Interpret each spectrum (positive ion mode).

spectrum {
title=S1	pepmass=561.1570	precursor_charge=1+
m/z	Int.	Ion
269.1142	20.3	C15H18NaO3+
271.0422	6.9	C9H12NaO8+
313.1027	9.0	C16H18NaO5+
413.1536	7.6
431.1670	36.0	C21H28NaO8+ loss of C4H2O5
455.1667	3.7
473.1772	100.0	C23H30NaO9+ loss of C2O4
475.1555	9.5	C22H28NaO10+ loss of C3H2O3
517.1674	52.5	C24H30NaO11+ loss of CO2
561.1563	78.3	C25H30NaO13+ (precursor)
}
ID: Ion C25H30NaO13+, likely [M+Na]+ of C25H30O13; structure open. RT = 6.0 min

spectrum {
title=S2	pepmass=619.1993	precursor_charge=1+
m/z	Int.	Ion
60.9352	3.9
238.2908	5.3
329.0850	10.7
413.1565	28.4	C21H26NaO7+
431.1646	12.4
479.2250	38.5
513.2051	26.3
515.1890	7.8
533.1969	9.9	C25H34NaO11+ loss of C3H2O3
575.2095	100.0	C27H36NaO12+ loss of CO2
}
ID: Ion C28H36NaO14+, likely [M+Na]+ of C28H36O14; structure open. RT = 6.0 min

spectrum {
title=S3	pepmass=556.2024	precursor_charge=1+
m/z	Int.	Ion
85.0288	19.8	C4H5O2+
103.0544	30.9	C8H7+
105.0186	11.8	C3H5O4+
117.0700	11.8	C9H9+
119.0493	30.8	C8H7O+
127.0388	22.6	C6H7O3+
131.0855	18.2	C10H11+
159.0802	12.8	C11H11O+
187.1115	100.0	C13H15O+
211.1118	11.8	C15H15O+
}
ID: Ion C25H34NO13+, likely [M+NH4]+ of C25H30O13; structure open. RT = 6.0 min

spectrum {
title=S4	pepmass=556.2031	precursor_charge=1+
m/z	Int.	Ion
85.0288	22.2	C4H5O2+
103.0546	31.1	C8H7+
105.0184	12.2	C3H5O4+
117.0700	13.6	C9H9+
119.0494	28.0	C8H7O+
127.0389	21.9	C6H7O3+
131.0854	17.6	C10H11+
145.0646	14.2	C10H9O+
187.1115	100.0	C13H15O+
334.9405	16.1
}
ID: Ion C25H34NO13+, likely [M+NH4]+ of C25H30O13; structure open. RT = 6.0 min

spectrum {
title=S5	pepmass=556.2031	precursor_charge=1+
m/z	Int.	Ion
85.0288	22.0	C4H5O2+
103.0545	39.3	C8H7+
105.0186	12.4	C3H5O4+
119.0494	23.7	C8H7O+
127.0389	21.0	C6H7O3+
145.0646	12.2	C10H9O+
145.1012	16.0	C11H13+
159.0805	11.8	C11H11O+
187.1115	100.0	C13H15O+
211.1120	11.9	C15H15O+
}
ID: Ion C25H34NO13+, likely [M+NH4]+ of C25H30O13; structure open. RT = 6.0 min

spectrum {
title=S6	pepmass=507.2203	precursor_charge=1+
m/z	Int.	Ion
87.8893	6.1
93.0708	7.2	C7H9+
131.8803	6.4
285.9570	7.6
289.0536	15.6
349.1259	19.2
421.2146	7.3
445.1818	77.4	C22H30NaO8+ loss of C2H6O2
463.2329	15.2	C23H36NaO8+ loss of CO2
507.2200	100.0	C24H36NaO10+ (precursor)
}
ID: Ion C24H36NaO10+, likely [M+Na]+ of C24H36O10; structure open. RT = 6.0 min

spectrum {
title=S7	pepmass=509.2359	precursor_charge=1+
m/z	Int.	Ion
287.0361	16.9	C9H12NaO9+
289.0526	54.5	C9H14NaO9+
334.9318	7.4
334.9648	7.0
353.7760	5.7
431.6895	5.0
447.2327	13.1	C23H36NaO7+ loss of CH2O3
465.2441	10.1	C23H38NaO8+ loss of CO2
491.2246	34.9	C24H36NaO9+ loss of H2O
509.2359	100.0	C24H38NaO10+ (precursor)
}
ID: Ion C24H38NaO10+, likely [M+Na]+ of C24H38O10; structure open. RT = 6.1 min

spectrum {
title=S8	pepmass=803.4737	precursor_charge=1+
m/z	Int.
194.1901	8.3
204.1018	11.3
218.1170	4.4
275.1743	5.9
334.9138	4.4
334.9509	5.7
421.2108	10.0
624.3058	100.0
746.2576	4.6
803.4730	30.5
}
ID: No annotation. RT = 6.1 min

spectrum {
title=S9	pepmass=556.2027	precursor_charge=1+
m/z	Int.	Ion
103.0545	40.3	C8H7+
117.0699	13.1	C9H9+
119.0492	34.4	C8H7O+
123.0804	9.0	C8H11O+
129.0698	7.7	C10H9+
131.0855	17.8	C10H11+
145.1010	8.2	C11H13+
154.0775	7.4
159.0803	11.7	C11H11O+
187.1115	100.0	C13H15O+
}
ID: Ion C25H34NO13+, likely [M+NH4]+ of C25H30O13; structure open. RT = 6.1 min

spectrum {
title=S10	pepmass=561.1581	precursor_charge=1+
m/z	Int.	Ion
269.1157	9.7
271.0424	13.9	C9H12NaO8+
297.1078	6.2	C16H18NaO4+
311.1278	9.1
413.1565	24.8	C21H26NaO7+ loss of C4H4O6
431.1673	22.3
473.1777	97.3
475.1566	12.2	C22H28NaO10+ loss of C3H2O3
517.1677	100.0	C24H30NaO11+ loss of CO2
561.1569	92.9	C25H30NaO13+ (precursor)
}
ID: Ion C25H30NaO13+, likely [M+Na]+ of C25H30O13; structure open. RT = 6.1 min

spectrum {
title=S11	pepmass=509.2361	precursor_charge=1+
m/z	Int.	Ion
243.0471	9.4	C8H12NaO7+
245.0632	13.4	C8H14NaO7+
261.1821	9.0	C15H26NaO2+
287.0369	61.2	C9H12NaO9+
289.0525	82.7	C9H14NaO9+
423.2348	3.8	C21H36NaO7+ loss of C3H2O3
447.2335	13.9	C23H36NaO7+ loss of CH2O3
465.2446	17.0	C23H38NaO8+ loss of CO2
491.2246	57.1	C24H36NaO9+ loss of H2O
509.2353	100.0	C24H38NaO10+ (precursor)
}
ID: Ion C24H38NaO10+, likely [M+Na]+ of C24H38O10; structure open. RT = 6.1 min

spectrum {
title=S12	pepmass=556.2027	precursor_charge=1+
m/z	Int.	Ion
103.0545	38.7	C8H7+
117.0699	11.3	C9H9+
119.0492	35.5	C8H7O+
123.0803	10.3	C8H11O+
127.0387	7.1	C6H7O3+
129.0697	8.5	C10H9+
131.0855	17.1	C10H11+
141.0697	6.8	C11H9+
159.0804	11.6	C11H11O+
187.1115	100.0	C13H15O+
}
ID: Ion C25H34NO13+, likely [M+NH4]+ of C25H30O13; structure open. RT = 6.1 min

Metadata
Species: Leucanthemum
MS platform: Orbitrap Fusion
Study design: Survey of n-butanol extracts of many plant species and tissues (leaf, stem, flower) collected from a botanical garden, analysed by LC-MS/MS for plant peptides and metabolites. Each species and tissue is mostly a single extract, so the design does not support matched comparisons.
Material: flower
Setting: botanical garden, adult live plants
Study: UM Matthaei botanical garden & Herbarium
Keywords: Plant peptides
MassIVE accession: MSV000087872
